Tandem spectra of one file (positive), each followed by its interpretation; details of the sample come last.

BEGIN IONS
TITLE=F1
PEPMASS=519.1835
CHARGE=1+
519.180 700 C24H32NaO11+ precursor
495.342 61
469.999 29
462.755 34
447.291 35
421.181 83
411.869 34
404.174 94
403.173 999
403.100 263 C18H20NaO9+
400.426 32
385.370 29
372.661 34
323.148 60 C17H23O6+
306.100 49
305.100 596 C14H18NaO6+
232.747 32
207.065 74 C11H11O4+
193.048 36
189.054 52 C11H9O3+
184.073 70
172.989 30
171.003 30
157.082 49
151.075 30
149.023 166 C8H5O3+
128.028 28
109.100 29
104.107 31
70.908 30
69.033 31
END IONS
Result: C24H32NaO11+; most likely C24H32O11 as [M+Na]+. No structure assigned. It comes off at 14.4 min.

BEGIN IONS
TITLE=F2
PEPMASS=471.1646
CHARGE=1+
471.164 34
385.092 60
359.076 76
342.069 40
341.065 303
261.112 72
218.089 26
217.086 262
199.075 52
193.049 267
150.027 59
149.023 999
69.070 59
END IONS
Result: Unknown. It comes off at 14.9 min.

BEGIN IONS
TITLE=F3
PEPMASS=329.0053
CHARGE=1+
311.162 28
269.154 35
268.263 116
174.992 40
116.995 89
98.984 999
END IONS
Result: Unassigned. It comes off at 15.3 min.

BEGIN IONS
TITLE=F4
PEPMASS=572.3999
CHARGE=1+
259.283 153
258.279 159 C16H36NO+
131.070 999 C6H11O3+
73.065 601 C4H9O+
59.049 25
END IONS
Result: C27H58NO11+; most likely C27H54O11 as [M+NH4]+. No structure assigned. It comes off at 15.7 min.
Chance of each structure for C27H54O11 [M+NH4]+: CCCCCCCOCCOCCOCCOCCOCCOCCOCCOCCOCCC(=O)OC (0.25) | not listed (0.75)

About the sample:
Source given for the study: environmental samples
Mass spectrometer: Q Exactive
Preparation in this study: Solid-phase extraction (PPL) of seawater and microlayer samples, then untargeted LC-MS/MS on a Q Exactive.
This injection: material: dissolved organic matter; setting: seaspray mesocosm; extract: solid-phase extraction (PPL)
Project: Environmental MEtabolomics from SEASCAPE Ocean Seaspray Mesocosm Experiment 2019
